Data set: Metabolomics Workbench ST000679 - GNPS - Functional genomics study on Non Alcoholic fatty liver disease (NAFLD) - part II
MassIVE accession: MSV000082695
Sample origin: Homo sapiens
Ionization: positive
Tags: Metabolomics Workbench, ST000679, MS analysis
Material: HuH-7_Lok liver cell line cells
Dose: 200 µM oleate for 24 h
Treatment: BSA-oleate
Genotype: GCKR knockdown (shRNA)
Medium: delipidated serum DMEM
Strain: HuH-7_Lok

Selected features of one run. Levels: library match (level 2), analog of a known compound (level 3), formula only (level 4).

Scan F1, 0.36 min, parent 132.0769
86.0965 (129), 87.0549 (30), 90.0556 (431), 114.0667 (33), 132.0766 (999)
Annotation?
[M+H]+ of Creatine (C4H9N3O2); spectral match. CN(CC(=O)O)C(=N)N.
Fragment ions: 132.0766: C4H10N3O2+ precursor | 114.0667: C4H8N3O+ loss of H2O | 90.0556: C3H8NO2+ loss of CH2N2 | 87.0549: C3H7N2O+ loss of CH3NO

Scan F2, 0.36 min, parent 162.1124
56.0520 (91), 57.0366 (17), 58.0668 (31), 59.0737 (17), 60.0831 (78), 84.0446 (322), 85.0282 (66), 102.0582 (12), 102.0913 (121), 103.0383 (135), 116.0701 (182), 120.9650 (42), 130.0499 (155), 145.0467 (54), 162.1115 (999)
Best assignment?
Composition C7H16NO3+; not identified further.
Fragment ions: 162.1115: C7H16NO3+ precursor | 116.0701: C5H10NO2+ loss of C2H6O | 103.0383: C4H7O3+ loss of C3H9N | 102.0913: C5H12NO+ loss of C2H4O2 | 85.0282: C4H5O2+ loss of C3H11NO | 84.0446: C4H6NO+ loss of C3H10O2

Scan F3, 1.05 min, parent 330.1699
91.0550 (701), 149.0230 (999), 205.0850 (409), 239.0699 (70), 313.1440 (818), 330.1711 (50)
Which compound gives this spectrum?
Benzyl butyl phthalate, CCCCOC(=O)c1ccccc1C(=O)OCc1ccccc1 or a close isomer (C19H20O4, [M+NH4]+). Class: Benzene and substituted derivatives.
Fragment ions: 330.1711: C19H24NO4+ precursor | 313.1440: C19H21O4+ loss of NH3 | 205.0850: C12H13O3+ | 149.0230: C8H5O3+ | 91.0550: C7H7+
Chance of each structure for C19H20O4 [M+NH4]+: Benzyl butyl phthalate, CCCCOC(=O)c1ccccc1C(=O)OCc1ccccc1 0.99 | other 0.01

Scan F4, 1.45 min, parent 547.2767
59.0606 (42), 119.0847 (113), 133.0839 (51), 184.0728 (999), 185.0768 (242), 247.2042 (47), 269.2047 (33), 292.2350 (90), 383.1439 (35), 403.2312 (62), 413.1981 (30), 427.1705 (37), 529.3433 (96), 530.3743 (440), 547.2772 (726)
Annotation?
Unassigned.

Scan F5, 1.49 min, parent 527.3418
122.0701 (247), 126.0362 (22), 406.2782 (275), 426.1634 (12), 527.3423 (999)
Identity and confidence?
Likely formula C30H47N4O2S ([M]+, ion C30H47N4O2S+). Class: Diazines.
Fragment ions: 527.3423: C30H47N4O2S+ precursor | 406.2782: C24H40NO2S+ | 126.0362: C6H8NS+ | 122.0701: C6H8N3+
Chance of each structure for C30H47N4O2S [M]+: CCCCCC=CCC=CCCCCCCCC(=O)OCCc1sc[n+](Cc2cnc(C)nc2N)c1C (in silico) 0.13 | CCCCCC=CCC=CCCCCCCCC(=O)Nc1nc(C)ncc1C[n+]1csc(CCO)c1C (in silico) 0.06 | other 0.81

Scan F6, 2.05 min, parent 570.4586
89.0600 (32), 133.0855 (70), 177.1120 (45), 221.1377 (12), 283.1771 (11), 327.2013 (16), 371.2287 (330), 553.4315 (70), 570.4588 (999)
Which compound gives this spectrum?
Likely formula C29H60O9 ([M+NH4]+, ion C29H64NO9+). Class: Organooxygen compounds.
Fragment ions: 570.4588: C29H64NO9+ precursor | 553.4315: C29H61O9+ loss of NH3 | 371.2287: C16H35O9+ | 327.2013: C14H31O8+ | 177.1120: C8H17O4+ | 133.0855: C6H13O3+ | 89.0600: C4H9O2+
Chance of each structure for C29H60O9 [M+NH4]+: CCCCCCCCCCCC(C)OCCOCCOCCOCCOCCOCCOCCOCCO 0.23 | CCCCCCCCCCCCCOCCOCCOCCOCCOCCOCCOCCOCCO 0.06 | CCCCCCC(CCCCCC)OCCOCCOCCOCCOCCOCCOCCOCCO (in silico) 0.03 | other 0.68

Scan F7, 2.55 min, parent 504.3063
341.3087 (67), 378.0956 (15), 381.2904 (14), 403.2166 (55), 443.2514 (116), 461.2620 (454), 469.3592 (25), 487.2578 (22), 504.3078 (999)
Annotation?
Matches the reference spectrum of LPE 18:0: C23H48NO7P, ion [M+Na]+.
Fragment ions: 504.3078: C23H48NNaO7P+ precursor | 461.2620: C21H43NaO7P+ loss of C2H5N | 443.2514: C21H41NaO6P+ loss of C2H7NO

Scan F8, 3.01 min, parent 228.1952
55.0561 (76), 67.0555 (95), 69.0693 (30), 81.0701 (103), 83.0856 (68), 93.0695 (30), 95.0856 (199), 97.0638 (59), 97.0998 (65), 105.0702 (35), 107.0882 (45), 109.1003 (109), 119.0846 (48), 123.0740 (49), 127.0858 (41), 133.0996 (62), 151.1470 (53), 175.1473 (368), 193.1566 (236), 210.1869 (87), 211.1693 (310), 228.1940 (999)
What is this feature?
Composition C13H26NO2+; not identified further. Class: Fatty Acyls.
Fragment ions: 228.1940: C13H26NO2+ precursor | 211.1693: C13H23O2+ loss of NH3 | 175.1473: C13H19+ loss of 2 H2O + NH3 | 151.1470: C11H19+ loss of C2H7NO2 | 119.0846: C9H11+ | 109.1003: C8H13+ | 105.0702: C8H9+ | 97.0638: C6H9O+ | 95.0856: C7H11+ | 93.0695: C7H9+ | 83.0856: C6H11+ | 81.0701: C6H9+ | 69.0693: C5H9+

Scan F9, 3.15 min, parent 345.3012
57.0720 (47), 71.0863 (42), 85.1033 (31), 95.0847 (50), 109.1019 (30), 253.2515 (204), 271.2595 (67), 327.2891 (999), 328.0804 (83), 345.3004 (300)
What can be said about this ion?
Composition C20H41O4+; not identified further.
Fragment ions: 345.3004: C20H41O4+ precursor | 327.2891: C20H39O3+ loss of H2O | 253.2515: C17H33O+ loss of C3H8O3 | 95.0847: C7H11+ | 71.0863: C5H11+

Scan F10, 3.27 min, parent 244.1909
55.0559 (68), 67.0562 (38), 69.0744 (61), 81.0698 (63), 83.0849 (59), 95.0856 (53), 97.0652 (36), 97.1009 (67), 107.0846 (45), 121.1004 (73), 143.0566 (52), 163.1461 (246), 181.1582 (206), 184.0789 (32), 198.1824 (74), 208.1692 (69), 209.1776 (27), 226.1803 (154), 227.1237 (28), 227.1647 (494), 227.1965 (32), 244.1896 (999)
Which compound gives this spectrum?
Composition C13H26NO3+; not identified further.
Fragment ions: 244.1896: C13H26NO3+ precursor | 227.1647: C13H23O3+ loss of NH3 | 226.1803: C13H24NO2+ loss of H2O | 208.1692: C13H22NO+ loss of 2 H2O | 181.1582: C12H21O+ loss of CH5NO2 | 121.1004: C9H13+ | 107.0846: C8H11+ | 97.1009: C7H13+ | 97.0652: C6H9O+ | 95.0856: C7H11+ | 83.0849: C6H11+ | 81.0698: C6H9+
Chance of each structure for C13H25NO3 [M+H]+: 13-amino-13-oxotridecanoic acid, NC(=O)CCCCCCCCCCCC(=O)O (in silico) 0.11 | other 0.89

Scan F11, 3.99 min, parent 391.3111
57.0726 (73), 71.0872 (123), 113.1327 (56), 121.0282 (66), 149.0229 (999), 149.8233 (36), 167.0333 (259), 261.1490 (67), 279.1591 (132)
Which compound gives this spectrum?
No annotation.

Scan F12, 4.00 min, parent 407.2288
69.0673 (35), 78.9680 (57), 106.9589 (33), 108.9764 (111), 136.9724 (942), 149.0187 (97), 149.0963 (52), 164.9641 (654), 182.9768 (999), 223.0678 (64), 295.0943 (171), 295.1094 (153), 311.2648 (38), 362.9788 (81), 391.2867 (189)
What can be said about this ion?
Composition C20H39O4S2+; not identified further. This ion alone may not settle the call.
Fragment ions: 182.9768: C4H7O4S2+ | 149.0963: C10H13O+ | 136.9724: C3H5O2S2+ | 108.9764: C2H5OS2+ | 78.9680: CH3S2+

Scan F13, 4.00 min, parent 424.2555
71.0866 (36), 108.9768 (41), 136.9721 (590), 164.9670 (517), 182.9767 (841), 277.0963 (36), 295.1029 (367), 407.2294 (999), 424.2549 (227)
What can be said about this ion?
Likely formula C20H38O4S2 ([M+NH4]+, ion C20H42NO4S2+).
Fragment ions: 424.2549: C20H42NO4S2+ precursor | 407.2294: C20H39O4S2+ loss of NH3 | 295.1029: C12H23O4S2+ | 182.9767: C4H7O4S2+ | 164.9670: C4H5O3S2+ | 136.9721: C3H5O2S2+ | 108.9768: C2H5OS2+
Chance of each structure for C20H38O4S2 [M+NH4]+: CCCCC(CC)COC(=O)CSSCC(=O)OCC(CC)CCCC 0.29 | CC(C)CCCCCOC(=O)CSSCC(=O)OCCCCCC(C)C 0.14 | octyl 2-[(2-octoxy-2-oxoethyl)disulfanyl]acetate, CCCCCCCCOC(=O)CSSCC(=O)OCCCCCCCC 0.07 | CCCCC(C)CCOC(=O)CSSCC(=O)OCCC(C)CCCC 0.04 | CC(C)CCC(C)COC(=O)CSSCC(=O)OCC(C)CCC(C)C 0.03 | other 0.43

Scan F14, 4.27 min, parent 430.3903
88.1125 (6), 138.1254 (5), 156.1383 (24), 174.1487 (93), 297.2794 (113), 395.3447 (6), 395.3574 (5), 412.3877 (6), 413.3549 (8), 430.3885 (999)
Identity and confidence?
Likely formula C25H51NO4 ([M+H]+, ion C25H52NO4+).
Fragment ions: 430.3885: C25H52NO4+ precursor | 297.2794: C19H37O2+ | 174.1487: C9H20NO2+ | 156.1383: C9H18NO+ | 88.1125: C5H14N+
Chance of each structure for C25H51NO4 [M+H]+: CCCCCCCCCCCCCCCC(=O)OC(C)CN(CC(C)O)CC(C)O (in silico) 0.17 | other 0.83

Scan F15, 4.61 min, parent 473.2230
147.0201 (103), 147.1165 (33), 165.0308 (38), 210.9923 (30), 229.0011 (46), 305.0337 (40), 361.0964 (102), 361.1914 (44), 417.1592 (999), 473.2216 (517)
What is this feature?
Not annotated.

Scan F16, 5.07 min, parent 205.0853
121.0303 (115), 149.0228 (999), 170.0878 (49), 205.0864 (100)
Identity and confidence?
Composition C12H13O3+; not identified further.
Fragment ions: 205.0864: C12H13O3+ precursor | 149.0228: C8H5O3+ loss of C4H8

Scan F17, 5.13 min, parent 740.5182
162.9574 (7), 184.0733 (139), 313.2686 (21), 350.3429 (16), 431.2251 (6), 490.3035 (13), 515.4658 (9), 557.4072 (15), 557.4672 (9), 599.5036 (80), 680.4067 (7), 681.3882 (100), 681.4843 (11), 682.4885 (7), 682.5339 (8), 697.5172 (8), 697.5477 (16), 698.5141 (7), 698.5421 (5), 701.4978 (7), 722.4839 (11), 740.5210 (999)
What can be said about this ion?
The ion is best explained as C41H75NO8P+.
Fragment ions: 740.5210: C41H75NO8P+ precursor | 698.5141: C39H73NO7P+ loss of C2H2O | 697.5172: C40H74O7P+ loss of HNCO | 681.4843: C39H70O7P+ loss of C2H5NO | 599.5036: C39H67O4+ | 515.4658: C31H63O5+ | 350.3429: C23H44NO+ | 184.0733: C5H15NO4P+

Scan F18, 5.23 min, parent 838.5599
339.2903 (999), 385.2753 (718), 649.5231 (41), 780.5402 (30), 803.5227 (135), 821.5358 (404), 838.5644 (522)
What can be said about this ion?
Composition C46H81NO10P+; not identified further.
Fragment ions: 838.5644: C46H81NO10P+ precursor | 821.5358: C46H78O10P+ loss of NH3 | 803.5227: C46H76O9P+ loss of H2O + NH3 | 339.2903: C21H39O3+

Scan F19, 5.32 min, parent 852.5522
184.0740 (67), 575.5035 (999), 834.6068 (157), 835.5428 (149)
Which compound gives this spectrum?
Likely formula C43H79O13P ([M+NH4]+, ion C43H83NO13P+).
Fragment ions: 575.5035: C37H67O4+ | 184.0740: C5H15NO4P+

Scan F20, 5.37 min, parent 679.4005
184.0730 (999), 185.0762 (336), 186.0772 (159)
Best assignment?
Unassigned.

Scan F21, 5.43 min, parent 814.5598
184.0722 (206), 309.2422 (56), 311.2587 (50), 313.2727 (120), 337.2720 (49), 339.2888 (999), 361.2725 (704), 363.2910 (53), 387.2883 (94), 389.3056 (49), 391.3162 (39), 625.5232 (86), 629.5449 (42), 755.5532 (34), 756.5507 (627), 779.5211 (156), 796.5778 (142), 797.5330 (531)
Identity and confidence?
Composition C44H81NO10P+; not identified further.
Fragment ions: 797.5330: C44H78O10P+ loss of NH3 | 779.5211: C44H76O9P+ loss of H2O + NH3 | 756.5507: C42H79NO8P+ loss of C2H2O2 | 389.3056: C25H41O3+ | 387.2883: C25H39O3+ | 361.2725: C23H37O3+ | 339.2888: C21H39O3+ | 337.2720: C21H37O3+ | 313.2727: C19H37O3+ | 311.2587: C19H35O3+ | 309.2422: C19H33O3+ | 184.0722: C5H15NO4P+

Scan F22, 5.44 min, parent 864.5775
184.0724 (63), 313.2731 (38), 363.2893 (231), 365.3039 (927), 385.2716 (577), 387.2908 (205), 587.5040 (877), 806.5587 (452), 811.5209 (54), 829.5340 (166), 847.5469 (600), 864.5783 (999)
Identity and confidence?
Composition C48H83NO10P+; not identified further.
Fragment ions: 864.5783: C48H83NO10P+ precursor | 847.5469: C48H80O10P+ loss of NH3 | 829.5340: C48H78O9P+ loss of H2O + NH3 | 811.5209: C48H76O8P+ loss of 2 H2O + NH3 | 587.5040: C38H67O4+ | 365.3039: C23H41O3+ | 363.2893: C23H39O3+ | 313.2731: C19H37O3+ | 184.0724: C5H15NO4P+

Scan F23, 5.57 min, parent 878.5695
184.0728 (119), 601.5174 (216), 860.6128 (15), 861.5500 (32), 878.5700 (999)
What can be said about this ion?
Composition C45H85NO13P+; not identified further.
Fragment ions: 878.5700: C45H85NO13P+ precursor | 861.5500: C45H82O13P+ loss of NH3 | 601.5174: C39H69O4+ | 184.0728: C5H15NO4P+

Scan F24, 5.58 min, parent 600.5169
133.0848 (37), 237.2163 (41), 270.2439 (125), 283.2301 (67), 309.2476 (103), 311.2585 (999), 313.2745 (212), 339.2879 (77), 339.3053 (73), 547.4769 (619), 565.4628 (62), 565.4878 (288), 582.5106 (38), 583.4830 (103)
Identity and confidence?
Composition C35H70NO6+; not identified further.
Fragment ions: 339.2879: C21H39O3+ | 313.2745: C19H37O3+ | 311.2585: C19H35O3+ | 270.2439: C16H32NO2+

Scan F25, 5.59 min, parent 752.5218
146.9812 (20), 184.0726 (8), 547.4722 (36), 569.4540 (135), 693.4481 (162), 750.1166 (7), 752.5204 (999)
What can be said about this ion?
Likely formula C40H76NO8P ([M+Na]+, ion C40H76NNaO8P+).
Fragment ions: 752.5204: C40H76NNaO8P+ precursor | 693.4481: C37H67NaO8P+ loss of C3H9N | 146.9812: C2H5NaO4P+
